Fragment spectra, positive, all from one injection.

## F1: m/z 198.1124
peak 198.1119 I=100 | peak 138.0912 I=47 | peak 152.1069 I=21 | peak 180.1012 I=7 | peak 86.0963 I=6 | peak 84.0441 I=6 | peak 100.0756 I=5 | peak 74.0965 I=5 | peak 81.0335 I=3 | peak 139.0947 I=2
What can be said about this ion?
Ion formula C10H16NO3+; adduct and structure open. Confidence 1.00. tR 0.6 min.
Peak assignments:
  74.0965: C4H12N+
  81.0335: C5H5O+
  84.0441: C4H6NO+
  86.0963: C5H12N+
  100.0756: C5H10NO+ (C5H6O2 lost)
  138.0912: C8H12NO+ (C2H4O2 lost)
  152.1069: C9H14NO+ (CH2O2 lost)
  180.1012: C10H14NO2+ (H2O lost)
  198.1119: C10H16NO3+ precursor

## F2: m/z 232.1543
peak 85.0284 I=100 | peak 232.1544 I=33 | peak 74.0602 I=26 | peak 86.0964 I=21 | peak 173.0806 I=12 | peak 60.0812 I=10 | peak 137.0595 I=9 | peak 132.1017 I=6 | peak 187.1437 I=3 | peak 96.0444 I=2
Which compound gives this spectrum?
Lipid: CAR 4:0 (C11H21NO4, [M+H]+). Branching and the place of the chain on the backbone are not determined. tR 0.6 min.
Peak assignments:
  60.0812: C3H10N+
  74.0602: C3H8NO+
  85.0284: C4H5O2+
  86.0964: C5H12N+
  132.1017: C6H14NO2+
  137.0595: C8H9O2+ (C3H13NO2 lost)
  173.0806: C8H13O4+ (C3H9N lost)
  232.1544: C11H22NO4+ precursor

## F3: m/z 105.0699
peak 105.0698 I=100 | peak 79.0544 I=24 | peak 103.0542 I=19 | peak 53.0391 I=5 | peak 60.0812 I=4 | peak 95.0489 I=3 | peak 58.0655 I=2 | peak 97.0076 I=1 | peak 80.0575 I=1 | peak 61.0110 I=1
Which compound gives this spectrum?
Ion formula C8H9+; adduct and structure open. Confidence 1.00. tR 0.6 min.
Peak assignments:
  53.0391: C4H5+ (C4H4 lost)
  79.0544: C6H7+ (C2H2 lost)
  105.0698: C8H9+ precursor

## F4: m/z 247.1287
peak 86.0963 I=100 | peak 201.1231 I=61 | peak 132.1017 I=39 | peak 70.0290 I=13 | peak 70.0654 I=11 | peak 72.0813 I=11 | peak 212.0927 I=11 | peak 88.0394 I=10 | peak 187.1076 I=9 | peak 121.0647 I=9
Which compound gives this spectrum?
Ion C10H19N2O5+, likely [M+H]+ of C10H18N2O5; structure open. Confidence 0.96. tR 0.7 min.
Chance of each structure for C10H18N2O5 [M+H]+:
  43% beta-Aspartylleucine, CC(C)CC(NC(=O)CC(N)C(=O)O)C(=O)O
  3% Asp-Ile, CCC(C)C(NC(=O)C(N)CC(=O)O)C(=O)O
  54% other
Peak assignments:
  70.0290: C3H4NO+
  70.0654: C4H8N+
  72.0813: C4H10N+
  86.0963: C5H12N+
  88.0394: C3H6NO2+
  121.0647: C8H9O+
  132.1017: C6H14NO2+
  187.1076: C8H15N2O3+ (C2H4O2 lost)
  201.1231: C9H17N2O3+ (CH2O2 lost)

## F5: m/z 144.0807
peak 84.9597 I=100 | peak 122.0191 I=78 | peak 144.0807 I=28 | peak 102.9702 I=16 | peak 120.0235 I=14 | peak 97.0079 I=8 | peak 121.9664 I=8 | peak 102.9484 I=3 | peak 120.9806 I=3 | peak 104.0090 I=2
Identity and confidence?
No confident match or formula. tR 0.9 min.

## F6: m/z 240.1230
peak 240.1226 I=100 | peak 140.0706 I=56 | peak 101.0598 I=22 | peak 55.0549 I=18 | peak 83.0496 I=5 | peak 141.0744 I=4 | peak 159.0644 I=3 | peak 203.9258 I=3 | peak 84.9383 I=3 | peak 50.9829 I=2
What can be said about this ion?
Ion formula C12H18NO4+; adduct and structure open. Confidence 0.99. tR 1.0 min.
Chance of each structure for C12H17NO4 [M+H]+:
  17% CCc1c(O)c(=O)ccn1CCCCC(=O)O (in silico)
  83% other
Peak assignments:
  55.0549: C4H7+
  83.0496: C5H7O+
  101.0598: C5H9O2+
  140.0706: C7H10NO2+
  159.0644: C7H11O4+ (C5H7N lost)
  240.1226: C12H18NO4+ precursor

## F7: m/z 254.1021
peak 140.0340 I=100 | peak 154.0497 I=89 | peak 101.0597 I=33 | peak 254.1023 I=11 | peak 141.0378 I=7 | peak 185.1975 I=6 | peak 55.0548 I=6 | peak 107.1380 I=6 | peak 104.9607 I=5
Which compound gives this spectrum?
Ion formula C12H16NO5+; adduct and structure open. Class: Pyridines and derivatives. Confidence 0.99. tR 1.1 min.
Peak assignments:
  55.0548: C4H7+
  101.0597: C5H9O2+
  140.0340: C6H6NO3+
  154.0497: C7H8NO3+
  254.1023: C12H16NO5+ precursor

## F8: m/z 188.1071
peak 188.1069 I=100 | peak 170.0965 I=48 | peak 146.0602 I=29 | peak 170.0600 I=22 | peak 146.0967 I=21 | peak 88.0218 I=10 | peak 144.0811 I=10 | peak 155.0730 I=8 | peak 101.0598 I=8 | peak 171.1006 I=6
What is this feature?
Ion formula C12H14NO+; adduct and structure open. Confidence 1.00. tR 1.5 min.
Peak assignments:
  144.0811: C10H10N+ (C2H4O lost)
  146.0602: C9H8NO+ (C3H6 lost)
  146.0967: C10H12N+ (C2H2O lost)
  155.0730: C11H9N+•
  170.0965: C12H12N+ (H2O lost)
  188.1069: C12H14NO+ precursor

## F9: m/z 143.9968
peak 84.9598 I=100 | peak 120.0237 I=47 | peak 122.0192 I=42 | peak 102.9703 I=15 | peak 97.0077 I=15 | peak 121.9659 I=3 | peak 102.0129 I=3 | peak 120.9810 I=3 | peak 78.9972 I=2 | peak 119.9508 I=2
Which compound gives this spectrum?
Unassigned. tR 1.7 min.

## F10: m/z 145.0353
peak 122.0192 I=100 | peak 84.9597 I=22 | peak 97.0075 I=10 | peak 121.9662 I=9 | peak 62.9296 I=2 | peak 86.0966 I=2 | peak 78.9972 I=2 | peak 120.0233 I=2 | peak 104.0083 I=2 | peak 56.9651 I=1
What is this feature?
No annotation. tR 1.9 min.

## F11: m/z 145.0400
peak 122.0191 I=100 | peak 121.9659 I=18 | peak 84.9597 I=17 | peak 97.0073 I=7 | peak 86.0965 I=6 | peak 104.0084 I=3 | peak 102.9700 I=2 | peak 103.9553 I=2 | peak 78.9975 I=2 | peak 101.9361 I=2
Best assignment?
Not annotated. tR 2.1 min.

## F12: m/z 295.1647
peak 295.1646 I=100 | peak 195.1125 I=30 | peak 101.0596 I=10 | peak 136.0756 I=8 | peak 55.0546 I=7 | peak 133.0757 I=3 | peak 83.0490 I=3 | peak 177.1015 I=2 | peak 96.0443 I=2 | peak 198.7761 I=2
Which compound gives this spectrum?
Ion formula C15H23N2O4+; adduct and structure open. Confidence 1.00. tR 2.1 min.
Peak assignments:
  55.0546: C4H7+
  83.0490: C5H7O+
  96.0443: C5H6NO+
  101.0596: C5H9O2+
  133.0757: C8H9N2+
  136.0756: C8H10NO+
  177.1015: C10H13N2O+
  195.1125: C10H15N2O2+
  295.1646: C15H23N2O4+ precursor

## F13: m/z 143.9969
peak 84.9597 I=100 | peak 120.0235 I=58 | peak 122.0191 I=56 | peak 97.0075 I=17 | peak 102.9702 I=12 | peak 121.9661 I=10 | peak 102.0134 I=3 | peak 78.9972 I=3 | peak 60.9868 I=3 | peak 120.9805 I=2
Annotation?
No confident match or formula. tR 2.2 min.

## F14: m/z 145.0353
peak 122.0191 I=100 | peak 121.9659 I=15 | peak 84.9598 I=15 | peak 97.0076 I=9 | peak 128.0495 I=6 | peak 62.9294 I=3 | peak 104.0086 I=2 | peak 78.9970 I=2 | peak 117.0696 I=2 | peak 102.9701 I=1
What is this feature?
Unassigned. tR 2.3 min.

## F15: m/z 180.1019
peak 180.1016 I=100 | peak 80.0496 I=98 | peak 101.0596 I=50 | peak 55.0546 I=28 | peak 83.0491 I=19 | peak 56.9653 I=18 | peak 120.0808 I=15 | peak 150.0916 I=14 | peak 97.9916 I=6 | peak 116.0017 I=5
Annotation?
Ion formula C10H14NO2+; adduct and structure open. Confidence 1.00. tR 2.3 min.
Chance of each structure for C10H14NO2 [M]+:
  29% carboxybutylpyridinium, O=C(O)CCCC[n+]1ccccc1
  71% other
Peak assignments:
  55.0546: C4H7+
  80.0496: C5H6N+
  83.0491: C5H7O+ (C5H7NO lost)
  101.0596: C5H9O2+ (C5H5N lost)
  120.0808: C8H10N+ (C2H4O2 lost)
  150.0916: C9H12NO+ (CH2O lost)
  180.1016: C10H14NO2+ precursor

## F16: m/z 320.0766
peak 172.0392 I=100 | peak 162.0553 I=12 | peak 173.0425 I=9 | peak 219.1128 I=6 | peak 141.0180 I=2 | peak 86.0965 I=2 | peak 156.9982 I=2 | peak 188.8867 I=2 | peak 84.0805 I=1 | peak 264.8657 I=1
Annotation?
No confident match or formula. tR 2.4 min.

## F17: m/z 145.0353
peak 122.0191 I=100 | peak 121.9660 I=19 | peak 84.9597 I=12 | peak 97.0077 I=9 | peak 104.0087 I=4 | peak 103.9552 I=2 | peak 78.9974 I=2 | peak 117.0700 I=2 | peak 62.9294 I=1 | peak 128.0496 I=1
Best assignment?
No confident match or formula. tR 2.5 min.

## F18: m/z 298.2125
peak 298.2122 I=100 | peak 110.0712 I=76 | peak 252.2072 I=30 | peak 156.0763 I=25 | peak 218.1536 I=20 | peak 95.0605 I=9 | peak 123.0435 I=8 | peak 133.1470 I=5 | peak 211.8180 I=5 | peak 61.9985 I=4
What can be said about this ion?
Ion C15H28N3O3+, likely [M+H]+ of C15H27N3O3; structure open. Class: Carboxylic acids and derivatives. Confidence 0.74. tR 2.5 min.
Peak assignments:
  95.0605: C5H7N2+
  110.0712: C5H8N3+
  123.0435: C7H7O2+
  156.0763: C6H10N3O2+
  218.1536: C14H20NO+ (CH8N2O2 lost)
  252.2072: C14H26N3O+ (CH2O2 lost)
  298.2122: C15H28N3O3+ precursor

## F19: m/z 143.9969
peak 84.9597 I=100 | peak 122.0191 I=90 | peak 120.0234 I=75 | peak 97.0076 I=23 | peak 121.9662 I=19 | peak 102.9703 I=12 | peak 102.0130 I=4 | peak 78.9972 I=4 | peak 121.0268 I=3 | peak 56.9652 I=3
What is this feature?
Unassigned. tR 2.5 min.

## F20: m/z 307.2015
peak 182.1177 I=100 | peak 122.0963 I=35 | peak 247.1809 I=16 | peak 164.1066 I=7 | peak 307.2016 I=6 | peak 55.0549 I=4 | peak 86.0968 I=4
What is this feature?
Tentative composition C17H27N2O3+. Confidence 0.51. tR 2.6 min.
Peak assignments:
  55.0549: C4H7+
  86.0968: C5H12N+
  122.0963: C8H12N+
  164.1066: C10H14NO+
  182.1177: C10H16NO2+
  247.1809: C15H23N2O+ (C2H4O2 lost)
  307.2016: C17H27N2O3+ precursor

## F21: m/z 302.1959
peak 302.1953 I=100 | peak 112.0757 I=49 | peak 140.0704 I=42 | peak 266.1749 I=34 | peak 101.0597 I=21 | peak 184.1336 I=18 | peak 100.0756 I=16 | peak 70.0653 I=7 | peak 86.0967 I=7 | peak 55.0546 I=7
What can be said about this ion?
Ion C15H28NO5+, likely [M+H]+ of C15H27NO5; structure open. Confidence 0.92. tR 2.6 min.
Peak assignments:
  55.0546: C4H7+
  70.0653: C4H8N+
  86.0967: C5H12N+
  100.0756: C5H10NO+
  101.0597: C5H9O2+
  112.0757: C6H10NO+
  140.0704: C7H10NO2+
  184.1336: C10H18NO2+
  266.1749: C15H24NO3+ (2 H2O lost)
  302.1953: C15H28NO5+ precursor

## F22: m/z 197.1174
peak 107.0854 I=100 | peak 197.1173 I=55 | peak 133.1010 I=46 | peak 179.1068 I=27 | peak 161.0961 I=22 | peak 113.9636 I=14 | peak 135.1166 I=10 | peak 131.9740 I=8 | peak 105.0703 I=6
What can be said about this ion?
Level 3: C11H16O3 | [M+H]+ | Loliolide or isomer | CC1(C)CC(O)CC2(C)OC(=O)C=C12. Compound class: Benzofurans. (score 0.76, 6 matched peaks). tR 2.6 min.
Peak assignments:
  105.0703: C8H9+ (C3H8O3 lost)
  107.0854: C8H11+ (C3H6O3 lost)
  133.1010: C10H13+ (CH2O2 + H2O lost)
  135.1166: C10H15+ (CH2O3 lost)
  161.0961: C11H13O+ (2 H2O lost)
  179.1068: C11H15O2+ (H2O lost)
  197.1173: C11H17O3+ precursor

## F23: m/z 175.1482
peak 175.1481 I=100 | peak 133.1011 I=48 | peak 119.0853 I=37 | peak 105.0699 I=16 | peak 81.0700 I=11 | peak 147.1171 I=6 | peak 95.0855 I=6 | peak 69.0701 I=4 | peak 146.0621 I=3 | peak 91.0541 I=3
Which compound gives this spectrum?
Ion formula C13H19+; adduct and structure open. Confidence 1.00. tR 2.6 min.
Chance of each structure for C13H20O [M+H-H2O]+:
  12% 2,5,5-trimethyl-1,3,6,7-tetrahydronaphthalen-2-ol, CC1(O)CC=C2C(=CCCC2(C)C)C1
  3% CC1=CC2=CC(O)CC(C)(C)C2CC1 (in silico)
  85% other
Peak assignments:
  69.0701: C5H9+
  81.0700: C6H9+ (C7H10 lost)
  91.0541: C7H7+ (C6H12 lost)
  95.0855: C7H11+ (C6H8 lost)
  105.0699: C8H9+ (C5H10 lost)
  119.0853: C9H11+ (C4H8 lost)
  133.1011: C10H13+ (C3H6 lost)
  147.1171: C11H15+ (C2H4 lost)
  175.1481: C13H19+ precursor

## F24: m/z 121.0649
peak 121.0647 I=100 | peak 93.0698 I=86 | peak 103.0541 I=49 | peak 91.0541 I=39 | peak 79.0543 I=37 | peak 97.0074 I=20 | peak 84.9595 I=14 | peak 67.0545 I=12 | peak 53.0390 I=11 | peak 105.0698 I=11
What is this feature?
Ion formula C8H9O+; adduct and structure open. Class: Benzene and substituted derivatives. Confidence 1.00. tR 2.6 min.
Peak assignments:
  53.0390: C4H5+ (C4H4O lost)
  67.0545: C5H7+ (C3H2O lost)
  79.0543: C6H7+ (C2H2O lost)
  91.0541: C7H7+ (CH2O lost)
  93.0698: C7H9+ (CO lost)
  103.0541: C8H7+ (H2O lost)
  121.0647: C8H9O+ precursor

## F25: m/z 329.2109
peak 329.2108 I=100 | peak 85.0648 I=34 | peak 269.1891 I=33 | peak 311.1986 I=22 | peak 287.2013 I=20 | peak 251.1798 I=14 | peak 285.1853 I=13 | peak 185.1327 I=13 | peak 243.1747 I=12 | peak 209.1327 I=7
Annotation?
Ion formula C21H29O3+; adduct and structure open. Confidence 1.00. tR 2.6 min.
Chance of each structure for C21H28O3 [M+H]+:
  8% CC(=O)C1CCC2C3CCC45OC4C(=O)CCC5(C)C3=CCC12C
  8% 11-Ketoprogesterone, CC(=O)C1CCC2C3CCC4=CC(=O)CCC4(C)C3C(=O)CC12C
  3% CC(=O)OC1=CC2=CCC3C4CCC(=O)C4(C)CCC3C2(C)CC1
  81% other
Peak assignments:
  85.0648: C5H9O+
  185.1327: C14H17+
  209.1327: C16H17+
  243.1747: C17H23O+ (C4H6O2 lost)
  251.1798: C19H23+ (C2H6O3 lost)
  269.1891: C19H25O+ (C2H4O2 lost)
  285.1853: C19H25O2+ (C2H4O lost)
  287.2013: C19H27O2+ (C2H2O lost)
  329.2108: C21H29O3+ precursor

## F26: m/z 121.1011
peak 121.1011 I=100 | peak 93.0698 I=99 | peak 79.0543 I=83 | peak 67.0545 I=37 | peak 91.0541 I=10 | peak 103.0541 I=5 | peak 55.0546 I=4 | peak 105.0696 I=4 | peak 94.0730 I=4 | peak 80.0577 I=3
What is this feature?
Ion formula C9H13+; adduct and structure open. Confidence 1.00. tR 2.7 min.
Peak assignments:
  55.0546: C4H7+ (C5H6 lost)
  67.0545: C5H7+ (C4H6 lost)
  79.0543: C6H7+ (C3H6 lost)
  91.0541: C7H7+ (C2H6 lost)
  93.0698: C7H9+ (C2H4 lost)
  121.1011: C9H13+ precursor

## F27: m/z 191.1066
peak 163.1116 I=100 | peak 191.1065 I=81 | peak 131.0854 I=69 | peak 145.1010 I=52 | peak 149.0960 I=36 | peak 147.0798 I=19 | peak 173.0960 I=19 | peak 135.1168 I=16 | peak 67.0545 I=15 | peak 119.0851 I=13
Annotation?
Ion formula C12H15O2+; adduct and structure open. Confidence 1.00. tR 2.7 min.
Peak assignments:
  67.0545: C5H7+
  119.0851: C9H11+ (C3H4O2 lost)
  131.0854: C10H11+ (C2H4O2 lost)
  135.1168: C10H15+ (C2O2 lost)
  145.1010: C11H13+ (CH2O2 lost)
  147.0798: C10H11O+ (C2H4O lost)
  149.0960: C10H13O+ (C2H2O lost)
  163.1116: C11H15O+ (CO lost)
  173.0960: C12H13O+ (H2O lost)
  191.1065: C12H15O2+ precursor

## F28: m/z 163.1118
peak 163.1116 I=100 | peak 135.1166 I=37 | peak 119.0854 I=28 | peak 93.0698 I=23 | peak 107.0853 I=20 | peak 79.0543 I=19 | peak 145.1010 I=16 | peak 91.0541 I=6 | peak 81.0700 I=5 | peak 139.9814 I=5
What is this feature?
Ion formula C11H15O+; adduct and structure open. Confidence 1.00. tR 2.7 min.
Peak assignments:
  79.0543: C6H7+ (C5H8O lost)
  81.0700: C6H9+ (C5H6O lost)
  91.0541: C7H7+ (C4H8O lost)
  93.0698: C7H9+ (C4H6O lost)
  107.0853: C8H11+ (C3H4O lost)
  119.0854: C9H11+ (C2H4O lost)
  135.1166: C10H15+ (CO lost)
  145.1010: C11H13+ (H2O lost)
  163.1116: C11H15O+ precursor

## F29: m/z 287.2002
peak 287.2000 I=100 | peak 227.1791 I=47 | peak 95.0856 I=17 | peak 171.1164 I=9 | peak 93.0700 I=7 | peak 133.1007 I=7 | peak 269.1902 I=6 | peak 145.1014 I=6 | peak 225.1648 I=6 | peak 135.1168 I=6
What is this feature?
Ion formula C19H27O2+; adduct and structure open. Confidence 0.99. tR 2.7 min.
Peak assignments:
  93.0700: C7H9+
  95.0856: C7H11+
  133.1007: C10H13+
  135.1168: C10H15+
  145.1014: C11H13+
  171.1164: C13H15+
  227.1791: C17H23+ (C2H4O2 lost)
  269.1902: C19H25O+ (H2O lost)
  287.2000: C19H27O2+ precursor

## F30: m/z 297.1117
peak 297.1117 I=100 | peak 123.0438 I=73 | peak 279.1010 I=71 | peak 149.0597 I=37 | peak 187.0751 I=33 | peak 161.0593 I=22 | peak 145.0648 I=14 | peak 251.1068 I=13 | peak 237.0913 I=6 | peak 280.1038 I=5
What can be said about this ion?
Ion formula C18H17O4+; adduct and structure open. Confidence 1.00. tR 2.7 min.
Peak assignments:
  123.0438: C7H7O2+
  145.0648: C10H9O+
  149.0597: C9H9O2+
  161.0593: C10H9O2+
  187.0751: C12H11O2+
  237.0913: C16H13O2+ (C2H4O2 lost)
  251.1068: C17H15O2+ (CH2O2 lost)
  279.1010: C18H15O3+ (H2O lost)
  297.1117: C18H17O4+ precursor

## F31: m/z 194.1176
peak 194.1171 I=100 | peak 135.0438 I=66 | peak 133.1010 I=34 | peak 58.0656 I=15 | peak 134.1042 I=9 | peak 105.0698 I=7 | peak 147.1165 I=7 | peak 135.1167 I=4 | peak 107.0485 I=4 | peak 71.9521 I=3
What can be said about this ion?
Ion formula C11H16NO2+; adduct and structure open. Confidence 1.00. tR 2.7 min.
Chance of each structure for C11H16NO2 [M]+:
  30% (4-carboxyphenyl)methyl-trimethylazanium, C[N+](C)(C)Cc1ccc(C(=O)O)cc1
  70% other
Peak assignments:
  58.0656: C3H8N+
  105.0698: C8H9+ (C3H7NO2 lost)
  107.0485: C7H7O+ (C4H9NO lost)
  133.1010: C10H13+ (CH3NO2 lost)
  135.0438: C8H7O2+ (C3H9N lost)
  135.1167: C10H15+ (CHNO2 lost)
  194.1171: C11H16NO2+ precursor

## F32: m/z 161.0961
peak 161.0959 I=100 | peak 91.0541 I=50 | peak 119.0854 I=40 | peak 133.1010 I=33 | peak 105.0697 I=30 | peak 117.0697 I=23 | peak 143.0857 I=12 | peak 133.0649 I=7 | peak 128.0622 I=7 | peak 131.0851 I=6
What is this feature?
Ion formula C11H13O+; adduct and structure open. Confidence 1.00. tR 2.7 min.
Peak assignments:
  91.0541: C7H7+ (C4H6O lost)
  105.0697: C8H9+ (C3H4O lost)
  117.0697: C9H9+ (C2H4O lost)
  119.0854: C9H11+ (C2H2O lost)
  128.0622: C10H8+•
  131.0851: C10H11+ (CH2O lost)
  133.0649: C9H9O+ (C2H4 lost)
  133.1010: C10H13+ (CO lost)
  143.0857: C11H11+ (H2O lost)
  161.0959: C11H13O+ precursor

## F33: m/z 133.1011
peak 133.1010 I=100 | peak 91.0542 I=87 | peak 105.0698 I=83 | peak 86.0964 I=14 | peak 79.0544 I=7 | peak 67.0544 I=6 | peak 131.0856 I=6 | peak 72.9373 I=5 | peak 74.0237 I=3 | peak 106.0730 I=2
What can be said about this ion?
The ion is best explained as C10H13+. Possibly an in-source product of F31. tR 2.7 min.
Peak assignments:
  67.0544: C5H7+ (C5H6 lost)
  79.0544: C6H7+ (C4H6 lost)
  91.0542: C7H7+ (C3H6 lost)
  105.0698: C8H9+ (C2H4 lost)
  133.1010: C10H13+ precursor

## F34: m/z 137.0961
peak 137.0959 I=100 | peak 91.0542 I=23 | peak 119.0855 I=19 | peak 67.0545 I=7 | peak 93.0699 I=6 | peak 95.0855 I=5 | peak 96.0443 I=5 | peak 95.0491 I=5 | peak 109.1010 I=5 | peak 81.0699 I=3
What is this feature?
Ion formula C9H13O+; adduct and structure open. Confidence 1.00. tR 2.7 min.
Peak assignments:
  67.0545: C5H7+ (C4H6O lost)
  81.0699: C6H9+ (C3H4O lost)
  91.0542: C7H7+ (C2H6O lost)
  93.0699: C7H9+ (C2H4O lost)
  95.0491: C6H7O+ (C3H6 lost)
  95.0855: C7H11+ (C2H2O lost)
  109.1010: C8H13+ (CO lost)
  119.0855: C9H11+ (H2O lost)
  137.0959: C9H13O+ precursor

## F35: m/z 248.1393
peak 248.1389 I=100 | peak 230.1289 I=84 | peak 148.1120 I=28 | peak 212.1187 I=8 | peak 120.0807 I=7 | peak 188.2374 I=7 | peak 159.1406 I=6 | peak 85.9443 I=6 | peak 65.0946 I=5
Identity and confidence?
Tentative composition C13H18N3O2+. Confidence 0.81. tR 2.8 min.
Chance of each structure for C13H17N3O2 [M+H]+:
  6% OC12ONC(c3ccccn3)C1N1CCC2CC1
  4% 5-[(3-cyano-4,6-dimethyl-2-pyridinyl)amino]pentanoic acid, Cc1cc(C)c(C#N)c(NCCCCC(=O)O)n1
  90% other
Peak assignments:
  120.0807: C8H10N+
  148.1120: C10H14N+
  212.1187: C13H14N3+ (2 H2O lost)
  230.1289: C13H16N3O+ (H2O lost)
  248.1389: C13H18N3O2+ precursor

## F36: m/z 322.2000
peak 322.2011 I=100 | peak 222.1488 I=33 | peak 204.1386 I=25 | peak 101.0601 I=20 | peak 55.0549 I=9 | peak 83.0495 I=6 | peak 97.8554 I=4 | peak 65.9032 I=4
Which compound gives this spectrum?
Ion formula C18H28NO4+; adduct and structure open. Confidence 1.00. tR 2.8 min.
Peak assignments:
  55.0549: C4H7+
  83.0495: C5H7O+
  101.0601: C5H9O2+
  204.1386: C13H18NO+
  222.1488: C13H20NO2+
  322.2011: C18H28NO4+ precursor

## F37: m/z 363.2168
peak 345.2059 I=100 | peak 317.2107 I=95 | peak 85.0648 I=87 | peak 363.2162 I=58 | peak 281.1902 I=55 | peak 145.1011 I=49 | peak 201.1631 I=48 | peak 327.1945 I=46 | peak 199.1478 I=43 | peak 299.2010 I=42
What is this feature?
Ion C21H31O5+, likely [M+H]+ of C21H30O5; structure open. Class: Steroids and steroid derivatives. Confidence 0.91. tR 2.9 min.
Chance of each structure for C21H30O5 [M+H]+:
  10% 5beta-Dihydroaldosterone, CC12CCC(=O)CC1CCC1C2C(O)CC2(C=O)C(C(=O)CO)CCC12
  5% CC(=O)C1CCC2C3CCC4CC(=O)CCC4(C)C3C(O)CC12C(=O)O
  85% other
Peak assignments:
  85.0648: C5H9O+
  145.1011: C11H13+
  199.1478: C15H19+
  201.1631: C15H21+
  281.1902: C20H25O+ (CH6O4 lost)
  299.2010: C20H27O2+ (CH2O2 + H2O lost)
  317.2107: C20H29O3+ (CH2O2 lost)
  327.1945: C21H27O3+ (2 H2O lost)
  345.2059: C21H29O4+ (H2O lost)
  363.2162: C21H31O5+ precursor

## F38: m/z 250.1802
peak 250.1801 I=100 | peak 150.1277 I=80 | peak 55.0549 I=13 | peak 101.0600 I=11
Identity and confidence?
Ion formula C15H24NO2+; adduct and structure open. Confidence 1.00. tR 2.9 min.
Peak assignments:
  55.0549: C4H7+
  101.0600: C5H9O2+
  150.1277: C10H16N+
  250.1801: C15H24NO2+ precursor

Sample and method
Sample origin: Rattus
MS platform: Q Exactive
Preparation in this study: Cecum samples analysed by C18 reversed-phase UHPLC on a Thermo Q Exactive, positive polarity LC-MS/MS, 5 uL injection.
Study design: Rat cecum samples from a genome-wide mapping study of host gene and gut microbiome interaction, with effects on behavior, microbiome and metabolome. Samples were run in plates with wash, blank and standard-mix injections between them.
Material: cecum
Method: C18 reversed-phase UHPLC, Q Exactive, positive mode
Project: SEED - Rat Cecum
Accession: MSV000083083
